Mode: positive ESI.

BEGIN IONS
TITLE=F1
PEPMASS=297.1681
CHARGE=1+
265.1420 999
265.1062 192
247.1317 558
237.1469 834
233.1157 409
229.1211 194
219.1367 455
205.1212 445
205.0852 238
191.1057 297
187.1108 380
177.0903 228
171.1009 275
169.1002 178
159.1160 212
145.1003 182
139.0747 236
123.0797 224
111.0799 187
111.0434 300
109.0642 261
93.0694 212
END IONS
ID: C16H25O5+; most likely C16H24O5 as [M+H]+. No structure assigned. Retention time: 454 s.
Assigned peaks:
265.1420 C15H21O4+ (loss of CH4O)
247.1317 C15H19O3+ (loss of CH6O2)
237.1469 C14H21O3+ (loss of C2H4O2)
233.1157 C14H17O3+ (loss of C2H8O2)
229.1211 C15H17O2+ (loss of CH8O3)
219.1367 C14H19O2+ (loss of C2H6O3)
205.1212 C13H17O2+ (loss of C3H8O3)
191.1057 C12H15O2+
187.1108 C13H15O+
177.0903 C11H13O2+
171.1009 C9H15O3+
169.1002 C13H13+
159.1160 C12H15+
145.1003 C11H13+
139.0747 C8H11O2+
123.0797 C8H11O+
111.0799 C7H11O+
111.0434 C6H7O2+
109.0642 C7H9O+
93.0694 C7H9+

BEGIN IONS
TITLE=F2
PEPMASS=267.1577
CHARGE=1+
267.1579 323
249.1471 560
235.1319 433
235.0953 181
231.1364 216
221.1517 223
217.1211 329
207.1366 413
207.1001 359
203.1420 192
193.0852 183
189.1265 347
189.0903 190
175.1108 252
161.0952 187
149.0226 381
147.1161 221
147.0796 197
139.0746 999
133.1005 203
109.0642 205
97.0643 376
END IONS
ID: Composition C15H23O4+; not identified further. Retention time: 455 s.
Assigned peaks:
267.1579 C15H23O4+ (precursor)
249.1471 C15H21O3+ (loss of H2O)
235.1319 C14H19O3+ (loss of CH4O)
231.1364 C15H19O2+ (loss of 2 H2O)
221.1517 C14H21O2+ (loss of CH2O2)
217.1211 C14H17O2+ (loss of CH6O2)
207.1366 C13H19O2+ (loss of C2H4O2)
207.1001 C12H15O3+ (loss of C3H8O)
203.1420 C14H19O+ (loss of CH2O2 + H2O)
193.0852 C11H13O3+ (loss of C4H10O)
189.1265 C13H17O+ (loss of C2H6O3)
189.0903 C12H13O2+ (loss of C3H10O2)
175.1108 C12H15O+ (loss of C3H8O3)
161.0952 C11H13O+
147.1161 C11H15+
147.0796 C10H11O+
139.0746 C8H11O2+
133.1005 C10H13+
109.0642 C7H9O+
97.0643 C6H9O+

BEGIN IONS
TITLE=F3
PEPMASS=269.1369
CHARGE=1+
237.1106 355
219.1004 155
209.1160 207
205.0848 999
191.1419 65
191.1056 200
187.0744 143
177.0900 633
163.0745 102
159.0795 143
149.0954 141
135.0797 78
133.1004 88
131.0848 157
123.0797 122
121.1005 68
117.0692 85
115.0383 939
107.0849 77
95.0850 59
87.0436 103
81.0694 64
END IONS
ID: Composition C14H21O5+; not identified further. Retention time: 454 s.
Assigned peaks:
237.1106 C13H17O4+ (loss of CH4O)
219.1004 C13H15O3+ (loss of CH6O2)
209.1160 C12H17O3+ (loss of C2H4O2)
205.0848 C12H13O3+ (loss of C2H8O2)
191.1419 C13H19O+ (loss of CH2O4)
191.1056 C12H15O2+ (loss of C2H6O3)
187.0744 C12H11O2+ (loss of C2H10O3)
177.0900 C11H13O2+ (loss of C3H8O3)
163.0745 C10H11O2+
159.0795 C11H11O+
149.0954 C10H13O+
135.0797 C9H11O+
133.1004 C10H13+
131.0848 C10H11+
123.0797 C8H11O+
121.1005 C9H13+
117.0692 C9H9+
115.0383 C5H7O3+
107.0849 C8H11+
95.0850 C7H11+
87.0436 C4H7O2+
81.0694 C6H9+

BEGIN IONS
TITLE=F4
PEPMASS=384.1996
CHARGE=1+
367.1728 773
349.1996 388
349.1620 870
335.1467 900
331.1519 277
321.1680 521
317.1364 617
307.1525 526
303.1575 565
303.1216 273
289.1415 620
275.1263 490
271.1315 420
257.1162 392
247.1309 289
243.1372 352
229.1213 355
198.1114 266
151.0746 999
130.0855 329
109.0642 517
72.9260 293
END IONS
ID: Composition C19H30NO7+; not identified further. Retention time: 454 s.
Assigned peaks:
367.1728 C19H27O7+ (loss of NH3)
349.1620 C19H25O6+ (loss of H2O + NH3)
335.1467 C18H23O6+ (loss of CH7NO)
331.1519 C19H23O5+ (loss of 2 H2O + NH3)
321.1680 C18H25O5+ (loss of CH5NO2)
317.1364 C18H21O5+ (loss of CH9NO2)
307.1525 C17H23O5+ (loss of C2H7NO2)
303.1575 C18H23O4+ (loss of CH7NO3)
303.1216 C17H19O5+ (loss of C2H11NO2)
289.1415 C17H21O4+ (loss of C2H9NO3)
275.1263 C16H19O4+
271.1315 C17H19O3+
257.1162 C16H17O3+
247.1309 C15H19O3+
243.1372 C16H19O2+
198.1114 C10H16NO3+
151.0746 C9H11O2+
109.0642 C7H9O+

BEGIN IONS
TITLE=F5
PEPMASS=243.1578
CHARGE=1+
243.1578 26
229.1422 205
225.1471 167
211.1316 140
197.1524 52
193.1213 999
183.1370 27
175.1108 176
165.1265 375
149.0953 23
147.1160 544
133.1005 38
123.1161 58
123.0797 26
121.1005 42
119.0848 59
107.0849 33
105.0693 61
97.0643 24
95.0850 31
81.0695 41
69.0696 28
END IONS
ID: Level 3: related to the [M+H]+ ion of Methyl jasmonate, CCC=CCC1C(=O)CCC1CC(=O)OC, with +H2O (+18.0106 Da). That gives C13H23O4+. The formula is firmer than the structure. Retention time: 458 s.
Assigned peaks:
243.1578 C13H23O4+ (precursor)
225.1471 C13H21O3+ (loss of H2O)
211.1316 C12H19O3+ (loss of CH4O)
193.1213 C12H17O2+ (loss of CH6O2)
183.1370 C11H19O2+ (loss of C2H4O2)
175.1108 C12H15O+ (loss of CH8O3)
165.1265 C11H17O+ (loss of C2H6O3)
149.0953 C10H13O+ (loss of C3H10O3)
147.1160 C11H15+ (loss of C2H8O4)
133.1005 C10H13+
123.1161 C9H15+
123.0797 C8H11O+
121.1005 C9H13+
119.0848 C9H11+
107.0849 C8H11+
105.0693 C8H9+
97.0643 C6H9O+
95.0850 C7H11+
81.0695 C6H9+
69.0696 C5H9+

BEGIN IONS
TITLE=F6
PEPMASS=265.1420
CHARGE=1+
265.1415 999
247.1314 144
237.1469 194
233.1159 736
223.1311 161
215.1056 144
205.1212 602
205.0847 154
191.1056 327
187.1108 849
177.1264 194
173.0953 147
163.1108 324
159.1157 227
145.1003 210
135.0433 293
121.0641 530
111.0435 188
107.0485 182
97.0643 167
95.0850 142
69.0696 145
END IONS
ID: Composition C15H21O4+; not identified further. Retention time: 457 s.
Assigned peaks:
265.1415 C15H21O4+ (precursor)
247.1314 C15H19O3+ (loss of H2O)
237.1469 C14H21O3+ (loss of CO)
233.1159 C14H17O3+ (loss of CH4O)
223.1311 C13H19O3+ (loss of C2H2O)
215.1056 C14H15O2+ (loss of CH6O2)
205.1212 C13H17O2+ (loss of C2H4O2)
205.0847 C12H13O3+ (loss of C3H8O)
191.1056 C12H15O2+ (loss of C3H6O2)
187.1108 C13H15O+ (loss of C2H6O3)
177.1264 C12H17O+ (loss of C3H4O3)
173.0953 C12H13O+ (loss of C3H8O3)
163.1108 C11H15O+
159.1157 C12H15+
145.1003 C11H13+
135.0433 C8H7O2+
121.0641 C8H9O+
111.0435 C6H7O2+
107.0485 C7H7O+
97.0643 C6H9O+
95.0850 C7H11+
69.0696 C5H9+

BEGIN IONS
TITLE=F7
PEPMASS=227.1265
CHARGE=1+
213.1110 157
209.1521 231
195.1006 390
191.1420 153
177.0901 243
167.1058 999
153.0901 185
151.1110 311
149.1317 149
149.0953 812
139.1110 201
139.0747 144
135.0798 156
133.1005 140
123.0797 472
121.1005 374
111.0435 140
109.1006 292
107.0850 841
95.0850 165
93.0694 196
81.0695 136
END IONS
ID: Composition C12H19O4+; not identified further. Retention time: 455 s.
Assigned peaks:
213.1110 C11H17O4+ (loss of CH2)
195.1006 C11H15O3+ (loss of CH4O)
177.0901 C11H13O2+ (loss of CH6O2)
167.1058 C10H15O2+ (loss of C2H4O2)
153.0901 C9H13O2+ (loss of C3H6O2)
151.1110 C10H15O+ (loss of C2H4O3)
149.1317 C11H17+ (loss of CH2O4)
149.0953 C10H13O+ (loss of C2H6O3)
139.1110 C9H15O+ (loss of C3H4O3)
139.0747 C8H11O2+ (loss of C4H8O2)
135.0798 C9H11O+ (loss of C3H8O3)
133.1005 C10H13+ (loss of C2H6O4)
123.0797 C8H11O+
121.1005 C9H13+
111.0435 C6H7O2+
109.1006 C8H13+
107.0850 C8H11+
95.0850 C7H11+
93.0694 C7H9+
81.0695 C6H9+

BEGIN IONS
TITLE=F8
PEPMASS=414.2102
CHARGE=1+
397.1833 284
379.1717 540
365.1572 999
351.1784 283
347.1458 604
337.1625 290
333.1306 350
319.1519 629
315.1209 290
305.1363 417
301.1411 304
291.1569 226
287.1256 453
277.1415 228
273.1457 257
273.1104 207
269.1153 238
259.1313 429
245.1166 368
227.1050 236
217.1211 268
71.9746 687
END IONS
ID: C20H32NO8+; most likely C20H28O8 as [M+NH4]+. No structure assigned. Retention time: 456 s.
Assigned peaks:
397.1833 C20H29O8+ (loss of NH3)
365.1572 C19H25O7+ (loss of CH7NO)
351.1784 C19H27O6+ (loss of CH5NO2)
337.1625 C18H25O6+ (loss of C2H7NO2)
333.1306 C18H21O6+ (loss of C2H11NO2)
319.1519 C18H23O5+ (loss of C2H9NO3)
315.1209 C18H19O5+ (loss of C2H13NO3)
305.1363 C17H21O5+
301.1411 C18H21O4+
291.1569 C17H23O4+
287.1256 C17H19O4+
277.1415 C16H21O4+
269.1153 C17H17O3+
227.1050 C15H15O2+
217.1211 C14H17O2+

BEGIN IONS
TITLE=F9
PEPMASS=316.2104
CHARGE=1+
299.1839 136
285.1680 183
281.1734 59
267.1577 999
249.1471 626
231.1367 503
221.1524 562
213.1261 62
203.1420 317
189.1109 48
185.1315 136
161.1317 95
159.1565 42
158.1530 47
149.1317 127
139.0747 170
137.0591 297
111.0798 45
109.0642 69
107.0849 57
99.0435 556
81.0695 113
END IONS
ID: Composition C16H30NO5+; not identified further. Retention time: 457 s.
Assigned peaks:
299.1839 C16H27O5+ (loss of NH3)
285.1680 C15H25O5+ (loss of CH5N)
281.1734 C16H25O4+ (loss of H2O + NH3)
267.1577 C15H23O4+ (loss of CH7NO)
249.1471 C15H21O3+ (loss of CH9NO2)
231.1367 C15H19O2+ (loss of CH11NO3)
221.1524 C14H21O2+ (loss of C2H9NO3)
213.1261 C15H17O+
203.1420 C14H19O+
189.1109 C9H17O4+
185.1315 C14H17+
161.1317 C12H17+
158.1530 C9H20NO+
149.1317 C11H17+
139.0747 C8H11O2+
137.0591 C8H9O2+
111.0798 C7H11O+
109.0642 C7H9O+
107.0849 C8H11+
99.0435 C5H7O2+
81.0695 C6H9+

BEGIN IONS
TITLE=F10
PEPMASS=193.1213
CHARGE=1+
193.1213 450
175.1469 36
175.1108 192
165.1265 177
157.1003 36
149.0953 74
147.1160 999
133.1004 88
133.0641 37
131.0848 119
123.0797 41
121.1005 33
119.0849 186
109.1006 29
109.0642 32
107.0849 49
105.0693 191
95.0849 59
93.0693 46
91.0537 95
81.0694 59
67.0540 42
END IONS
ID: Composition C12H17O2+; not identified further. Retention time: 458 s.
Assigned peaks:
193.1213 C12H17O2+ (precursor)
175.1108 C12H15O+ (loss of H2O)
165.1265 C11H17O+ (loss of CO)
149.0953 C10H13O+ (loss of C2H4O)
147.1160 C11H15+ (loss of CH2O2)
133.1004 C10H13+ (loss of C2H4O2)
131.0848 C10H11+ (loss of C2H6O2)
123.0797 C8H11O+ (loss of C4H6O)
119.0849 C9H11+ (loss of C3H6O2)
107.0849 C8H11+ (loss of C4H6O2)
105.0693 C8H9+ (loss of C4H8O2)
95.0849 C7H11+ (loss of C5H6O2)
93.0693 C7H9+
91.0537 C7H7+
81.0694 C6H9+
67.0540 C5H7+

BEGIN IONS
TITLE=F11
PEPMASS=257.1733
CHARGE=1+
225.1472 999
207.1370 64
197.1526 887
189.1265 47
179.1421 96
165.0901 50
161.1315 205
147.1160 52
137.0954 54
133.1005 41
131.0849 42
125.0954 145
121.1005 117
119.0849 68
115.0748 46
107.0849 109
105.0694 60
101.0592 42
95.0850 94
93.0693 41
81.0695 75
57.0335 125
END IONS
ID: C14H25O4+; most likely C14H24O4 as [M+H]+. No structure assigned. Retention time: 460 s.
Assigned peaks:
225.1472 C13H21O3+ (loss of CH4O)
207.1370 C13H19O2+ (loss of CH6O2)
197.1526 C12H21O2+ (loss of C2H4O2)
189.1265 C13H17O+ (loss of CH8O3)
179.1421 C12H19O+ (loss of C2H6O3)
161.1315 C12H17+ (loss of C2H8O4)
147.1160 C11H15+
137.0954 C9H13O+
133.1005 C10H13+
131.0849 C10H11+
125.0954 C8H13O+
121.1005 C9H13+
119.0849 C9H11+
115.0748 C6H11O2+
107.0849 C8H11+
105.0694 C8H9+
101.0592 C5H9O2+
95.0850 C7H11+
93.0693 C7H9+
81.0695 C6H9+
57.0335 C3H5O+

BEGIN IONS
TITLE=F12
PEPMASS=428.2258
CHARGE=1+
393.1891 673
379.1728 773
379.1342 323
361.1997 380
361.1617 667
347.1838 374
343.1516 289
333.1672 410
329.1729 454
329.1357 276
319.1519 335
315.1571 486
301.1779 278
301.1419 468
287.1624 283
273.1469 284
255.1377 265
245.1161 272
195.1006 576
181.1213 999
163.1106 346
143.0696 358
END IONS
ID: C21H34NO8+; most likely C21H30O8 as [M+NH4]+. No structure assigned. Retention time: 459 s.
Assigned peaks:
393.1891 C21H29O7+ (loss of H2O + NH3)
379.1728 C20H27O7+ (loss of CH7NO)
361.1617 C20H25O6+ (loss of CH9NO2)
347.1838 C20H27O5+ (loss of CH7NO3)
343.1516 C20H23O5+ (loss of CH11NO3)
333.1672 C19H25O5+ (loss of C2H9NO3)
329.1729 C20H25O4+ (loss of CH9NO4)
329.1357 C19H21O5+ (loss of C2H13NO3)
319.1519 C18H23O5+
315.1571 C19H23O4+
301.1779 C19H25O3+
301.1419 C18H21O4+
287.1624 C18H23O3+
195.1006 C11H15O3+
181.1213 C11H17O2+
163.1106 C11H15O+
143.0696 C7H11O3+

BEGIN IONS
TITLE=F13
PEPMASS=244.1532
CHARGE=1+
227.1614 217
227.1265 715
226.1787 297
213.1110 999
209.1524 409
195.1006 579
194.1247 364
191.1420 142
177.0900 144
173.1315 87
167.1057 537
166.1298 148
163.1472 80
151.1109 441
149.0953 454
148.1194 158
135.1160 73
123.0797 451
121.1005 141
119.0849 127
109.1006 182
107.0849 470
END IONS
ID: C12H22NO4+; most likely C12H18O4 as [M+NH4]+. No structure assigned. Retention time: 457 s.
Assigned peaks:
227.1265 C12H19O4+ (loss of NH3)
213.1110 C11H17O4+ (loss of CH5N)
195.1006 C11H15O3+ (loss of CH7NO)
177.0900 C11H13O2+ (loss of CH9NO2)
167.1057 C10H15O2+ (loss of C2H7NO2)
151.1109 C10H15O+ (loss of C2H7NO3)
149.0953 C10H13O+ (loss of C2H9NO3)
135.1160 C10H15+
123.0797 C8H11O+
121.1005 C9H13+
119.0849 C9H11+
109.1006 C8H13+
107.0849 C8H11+

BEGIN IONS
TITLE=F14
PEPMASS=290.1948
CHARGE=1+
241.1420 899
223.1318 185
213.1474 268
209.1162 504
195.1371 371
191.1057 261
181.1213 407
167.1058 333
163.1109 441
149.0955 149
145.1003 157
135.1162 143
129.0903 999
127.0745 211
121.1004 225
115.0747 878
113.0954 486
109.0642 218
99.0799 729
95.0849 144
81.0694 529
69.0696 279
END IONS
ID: Composition C14H28NO5+; not identified further. Retention time: 455 s.
Assigned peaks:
241.1420 C13H21O4+ (loss of CH7NO)
223.1318 C13H19O3+ (loss of CH9NO2)
213.1474 C12H21O3+ (loss of C2H7NO2)
209.1162 C12H17O3+ (loss of C2H11NO2)
195.1371 C12H19O2+ (loss of C2H9NO3)
191.1057 C12H15O2+ (loss of C2H13NO3)
181.1213 C11H17O2+
163.1109 C11H15O+
149.0955 C10H13O+
145.1003 C11H13+
135.1162 C10H15+
129.0903 C7H13O2+
127.0745 C7H11O2+
121.1004 C9H13+
115.0747 C6H11O2+
113.0954 C7H13O+
109.0642 C7H9O+
99.0799 C6H11O+
95.0849 C7H11+
81.0694 C6H9+
69.0696 C5H9+

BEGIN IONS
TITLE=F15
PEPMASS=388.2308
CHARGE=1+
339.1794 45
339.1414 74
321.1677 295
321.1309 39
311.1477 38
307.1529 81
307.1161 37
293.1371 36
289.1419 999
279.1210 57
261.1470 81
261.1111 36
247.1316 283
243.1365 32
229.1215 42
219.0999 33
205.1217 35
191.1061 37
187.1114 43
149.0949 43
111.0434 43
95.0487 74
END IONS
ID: C19H34NO7+; most likely C19H30O7 as [M+NH4]+. No structure assigned. Retention time: 456 s.
Assigned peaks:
321.1677 C18H25O5+ (loss of CH9NO2)
307.1529 C17H23O5+ (loss of C2H11NO2)
289.1419 C17H21O4+ (loss of C2H13NO3)
261.1470 C16H21O3+
187.1114 C13H15O+
149.0949 C10H13O+
111.0434 C6H7O2+
95.0487 C6H7O+

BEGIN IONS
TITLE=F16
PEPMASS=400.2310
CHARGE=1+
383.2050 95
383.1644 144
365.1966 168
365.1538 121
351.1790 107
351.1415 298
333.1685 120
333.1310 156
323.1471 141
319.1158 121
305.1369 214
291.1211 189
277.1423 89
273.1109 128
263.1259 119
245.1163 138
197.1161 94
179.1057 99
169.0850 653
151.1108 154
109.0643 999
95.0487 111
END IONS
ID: C20H34NO7+; most likely C20H30O7 as [M+NH4]+. No structure assigned. Retention time: 455 s.
Assigned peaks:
383.2050 C20H31O7+ (loss of NH3)
351.1790 C19H27O6+ (loss of CH7NO)
333.1685 C19H25O5+ (loss of CH9NO2)
323.1471 C17H23O6+ (loss of C3H11NO)
305.1369 C17H21O5+ (loss of C3H13NO2)
197.1161 C11H17O3+
179.1057 C11H15O2+
169.0850 C9H13O3+
151.1108 C10H15O+
109.0643 C7H9O+
95.0487 C6H7O+

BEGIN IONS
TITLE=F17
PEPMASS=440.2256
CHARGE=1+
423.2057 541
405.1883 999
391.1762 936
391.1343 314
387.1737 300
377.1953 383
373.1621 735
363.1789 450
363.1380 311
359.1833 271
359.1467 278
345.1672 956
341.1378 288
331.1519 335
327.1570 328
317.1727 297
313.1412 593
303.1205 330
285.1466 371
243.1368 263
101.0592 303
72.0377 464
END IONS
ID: C22H34NO8+; most likely C22H30O8 as [M+NH4]+. No structure assigned. Retention time: 454 s.
Assigned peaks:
405.1883 C22H29O7+ (loss of H2O + NH3)
373.1621 C21H25O6+ (loss of CH9NO2)
363.1789 C20H27O6+ (loss of C2H7NO2)
359.1833 C21H27O5+ (loss of CH7NO3)
359.1467 C20H23O6+ (loss of C2H11NO2)
345.1672 C20H25O5+ (loss of C2H9NO3)
331.1519 C19H23O5+
327.1570 C20H23O4+
317.1727 C19H25O4+
313.1412 C19H21O4+
243.1368 C16H19O2+
101.0592 C5H9O2+

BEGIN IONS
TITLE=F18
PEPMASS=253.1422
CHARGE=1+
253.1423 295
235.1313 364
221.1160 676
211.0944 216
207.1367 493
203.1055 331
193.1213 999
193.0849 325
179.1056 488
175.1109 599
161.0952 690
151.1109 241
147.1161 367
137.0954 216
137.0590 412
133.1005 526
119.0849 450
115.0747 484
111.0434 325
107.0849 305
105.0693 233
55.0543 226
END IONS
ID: Composition C14H21O4+; not identified further. Retention time: 455 s.
Assigned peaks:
253.1423 C14H21O4+ (precursor)
235.1313 C14H19O3+ (loss of H2O)
221.1160 C13H17O3+ (loss of CH4O)
211.0944 C11H15O4+ (loss of C3H6)
207.1367 C13H19O2+ (loss of CH2O2)
203.1055 C13H15O2+ (loss of CH6O2)
193.1213 C12H17O2+ (loss of C2H4O2)
193.0849 C11H13O3+ (loss of C3H8O)
179.1056 C11H15O2+ (loss of C3H6O2)
175.1109 C12H15O+ (loss of C2H6O3)
161.0952 C11H13O+ (loss of C3H8O3)
151.1109 C10H15O+
147.1161 C11H15+
137.0954 C9H13O+
137.0590 C8H9O2+
133.1005 C10H13+
119.0849 C9H11+
115.0747 C6H11O2+
111.0434 C6H7O2+
107.0849 C8H11+
105.0693 C8H9+
55.0543 C4H7+

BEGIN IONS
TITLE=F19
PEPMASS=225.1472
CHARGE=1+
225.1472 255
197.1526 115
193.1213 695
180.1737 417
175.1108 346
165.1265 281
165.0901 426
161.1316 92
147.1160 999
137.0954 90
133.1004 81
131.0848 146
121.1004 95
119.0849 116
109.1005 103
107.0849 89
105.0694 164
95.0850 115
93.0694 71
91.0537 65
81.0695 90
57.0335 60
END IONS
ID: Composition C13H21O3+; not identified further. Retention time: 458 s.
Assigned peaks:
225.1472 C13H21O3+ (precursor)
197.1526 C12H21O2+ (loss of CO)
193.1213 C12H17O2+ (loss of CH4O)
175.1108 C12H15O+ (loss of CH6O2)
165.1265 C11H17O+ (loss of C2H4O2)
165.0901 C10H13O2+ (loss of C3H8O)
161.1316 C12H17+ (loss of CH2O2 + H2O)
147.1160 C11H15+ (loss of C2H6O3)
137.0954 C9H13O+ (loss of C4H8O2)
133.1004 C10H13+ (loss of C3H8O3)
131.0848 C10H11+ (loss of C3H10O3)
121.1004 C9H13+
119.0849 C9H11+
109.1005 C8H13+
107.0849 C8H11+
105.0694 C8H9+
95.0850 C7H11+
93.0694 C7H9+
91.0537 C7H7+
81.0695 C6H9+
57.0335 C3H5O+

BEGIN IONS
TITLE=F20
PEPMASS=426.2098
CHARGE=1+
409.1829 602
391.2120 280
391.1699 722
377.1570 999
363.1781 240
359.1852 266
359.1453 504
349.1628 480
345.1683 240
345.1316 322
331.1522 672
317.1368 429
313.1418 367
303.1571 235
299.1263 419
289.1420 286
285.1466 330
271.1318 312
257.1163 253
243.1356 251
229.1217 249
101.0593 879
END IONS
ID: C21H32NO8+; most likely C21H28O8 as [M+NH4]+. No structure assigned. Retention time: 453 s.
Assigned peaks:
409.1829 C21H29O8+ (loss of NH3)
377.1570 C20H25O7+ (loss of CH7NO)
363.1781 C20H27O6+ (loss of CH5NO2)
349.1628 C19H25O6+ (loss of C2H7NO2)
345.1683 C20H25O5+ (loss of CH7NO3)
345.1316 C19H21O6+ (loss of C2H11NO2)
331.1522 C19H23O5+ (loss of C2H9NO3)
317.1368 C18H21O5+
313.1418 C19H21O4+
303.1571 C18H23O4+
299.1263 C18H19O4+
289.1420 C17H21O4+
285.1466 C18H21O3+
229.1217 C15H17O2+
101.0593 C5H9O2+

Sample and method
Source given for the study: environmental samples
Material: algae extract 5% in marine DOM
Extract: PPL solid-phase extraction
Method: laboratory 30
Title: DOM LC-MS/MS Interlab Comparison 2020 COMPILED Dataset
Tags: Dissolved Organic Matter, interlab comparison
